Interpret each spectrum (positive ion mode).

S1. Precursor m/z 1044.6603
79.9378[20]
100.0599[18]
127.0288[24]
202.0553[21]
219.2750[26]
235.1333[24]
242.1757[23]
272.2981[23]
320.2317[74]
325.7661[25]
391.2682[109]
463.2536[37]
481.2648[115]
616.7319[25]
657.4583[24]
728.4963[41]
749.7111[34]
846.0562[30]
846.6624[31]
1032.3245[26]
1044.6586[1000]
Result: [M+Na]+ of C52H91N7O13: Surfactin B, CC(C)CCCCCCCCC1CC(=O)NC(CCC(=O)O)C(=O)NC(CC(C)C)C(=O)NC(CC(C)C)C(=O)NC(C(C)C)C(=O)NC(CC(=O)O)C(=O)NC(CC(C)C)C(=O)NC(CC(C)C)C(=O)O1, or an isomer much like it. Class: Peptidomimetics. Estimated probability 0.91. Observed at 1176 s.
Possible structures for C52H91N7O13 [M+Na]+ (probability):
Surfactin B, CC(C)CCCCCCCCC1CC(=O)NC(CCC(=O)O)C(=O)NC(CC(C)C)C(=O)NC(CC(C)C)C(=O)NC(C(C)C)C(=O)NC(CC(=O)O)C(=O)NC(CC(C)C)C(=O)NC(CC(C)C)C(=O)O1 (0.30)
CCC(C)CCCCCCCC1CC(=O)NC(CCC(=O)O)C(=O)NC(CC(C)C)C(=O)NC(CC(C)C)C(=O)NC(C(C)C)C(=O)NC(CC(=O)O)C(=O)NC(CC(C)C)C(=O)NC(CC(C)C)C(=O)O1 (0.09)
CCC(C)C1NC(=O)C(CC(C)C)NC(=O)C(CC(=O)O)NC(=O)C(C(C)C)NC(=O)C(CC(C)C)NC(=O)C(CC(C)C)NC(=O)C(CCC(=O)O)NC(=O)CC(CCCCCCCCC(C)C)OC1=O (0.08)
Surfactin, CCCCCCCCCCCC1CC(=O)NC(CCC(=O)O)C(=O)NC(CC(C)C)C(=O)NC(CC(C)C)C(=O)NC(C(C)C)C(=O)NC(CC(=O)O)C(=O)NC(CC(C)C)C(=O)NC(CC(C)C)C(=O)O1 (0.05)
something else (0.48)
Peaks:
m/z 1044.6586 C52H91N7NaO13+ precursor
m/z 320.2317 C16H31N3NaO2+
m/z 242.1757 C13H24NO3+
m/z 235.1333 C14H19O3+

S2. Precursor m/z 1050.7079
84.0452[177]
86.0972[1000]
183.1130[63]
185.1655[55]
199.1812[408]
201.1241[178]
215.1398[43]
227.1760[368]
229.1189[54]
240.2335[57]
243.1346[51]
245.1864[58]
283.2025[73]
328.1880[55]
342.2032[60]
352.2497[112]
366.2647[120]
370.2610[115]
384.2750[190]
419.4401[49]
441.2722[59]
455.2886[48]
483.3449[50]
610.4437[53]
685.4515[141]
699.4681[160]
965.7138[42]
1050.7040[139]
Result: C54H96N7O13+; most likely C54H95N7O13 as [M+H]+. No structure assigned. Class: Peptidomimetics. Estimated probability 0.92. Observed at 1245 s.
Possible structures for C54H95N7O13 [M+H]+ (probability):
CC(C)CCCCCCCCCC1CC(=O)NC(CCC(=O)O)C(=O)NC(CC(C)C)C(=O)NC(CC(C)C)C(=O)NC(CC(C)C)C(=O)NC(CC(=O)O)C(=O)NC(CC(C)C)C(=O)NC(CC(C)C)C(=O)O1 (in silico) (0.19)
[Ile4,7]Surfactin, CCCCCCCCCCCCC1CC(=O)NC(CCC(=O)O)C(=O)NC(CC(C)C)C(=O)NC(CC(C)C)C(=O)NC(C(C)CC)C(=O)NC(CC(=O)O)C(=O)NC(CC(C)C)C(=O)NC(C(C)CC)C(=O)O1 (0.03)
something else (0.78)
Peaks:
m/z 1050.7040 C54H96N7O13+ precursor
m/z 610.4437 C33H60N3O7+
m/z 455.2886 C22H39N4O6+
m/z 384.2750 C21H38NO5+
m/z 366.2647 C21H36NO4+
m/z 352.2497 C20H34NO4+
m/z 342.2032 C16H28N3O5+
m/z 328.1880 C15H26N3O5+
m/z 283.2025 C15H27N2O3+
m/z 245.1864 C12H25N2O3+
m/z 243.1346 C11H19N2O4+
m/z 240.2335 C15H30NO+
m/z 229.1189 C10H17N2O4+
m/z 227.1760 C12H23N2O2+
m/z 215.1398 C10H19N2O3+
m/z 201.1241 C9H17N2O3+
m/z 199.1812 C11H23N2O+
m/z 185.1655 C10H21N2O+
m/z 183.1130 C9H15N2O2+
m/z 86.0972 C5H12N+
m/z 84.0452 C4H6NO+

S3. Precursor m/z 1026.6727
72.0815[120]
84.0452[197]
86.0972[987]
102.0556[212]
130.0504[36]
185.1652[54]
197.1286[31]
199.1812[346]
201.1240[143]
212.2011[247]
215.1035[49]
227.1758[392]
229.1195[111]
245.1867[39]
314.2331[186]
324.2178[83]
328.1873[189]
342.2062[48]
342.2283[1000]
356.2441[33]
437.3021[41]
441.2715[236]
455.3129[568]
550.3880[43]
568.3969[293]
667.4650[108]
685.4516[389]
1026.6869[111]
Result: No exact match. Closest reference: Surfactin A, CC(C)CCCCCCCC1CC(=O)NC(CCC(=O)O)C(=O)NC(CC(C)C)C(=O)NC(CC(C)C)C(=O)NC(C(C)C)C(=O)NC(CC(=O)O)C(=O)NC(CC(C)C)C(=O)NC(CC(C)C)C(=O)O1 ([M+H]+ 1008.6591), shifted by +18.0106 (+H2O). Ion formula C51H92N7O14+. The scaffold is a hypothesis. Observed at 1253 s.
Peaks:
m/z 568.3969 C30H54N3O7+
m/z 455.3129 C24H43N2O6+
m/z 437.3021 C24H41N2O5+
m/z 342.2283 C18H32NO5+
m/z 328.1873 C15H26N3O5+
m/z 324.2178 C18H30NO4+
m/z 314.2331 C17H32NO4+
m/z 245.1867 C12H25N2O3+
m/z 229.1195 C10H17N2O4+
m/z 227.1758 C12H23N2O2+
m/z 215.1035 C9H15N2O4+
m/z 212.2011 C13H26NO+
m/z 201.1240 C9H17N2O3+
m/z 199.1812 C11H23N2O+
m/z 197.1286 C10H17N2O2+
m/z 185.1652 C10H21N2O+
m/z 130.0504 C5H8NO3+
m/z 102.0556 C4H8NO2+
m/z 86.0972 C5H12N+
m/z 84.0452 C4H6NO+

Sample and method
Species: Bacillus amyloliquefaciens
Instrument: Q Exactive
Preparation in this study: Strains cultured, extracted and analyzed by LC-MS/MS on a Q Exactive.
Strain: GZYCT-4
Study: Tiny Earth JGI strains Batch 1
Keywords: Tiny Earth, JGI, Antibiotic Discovery
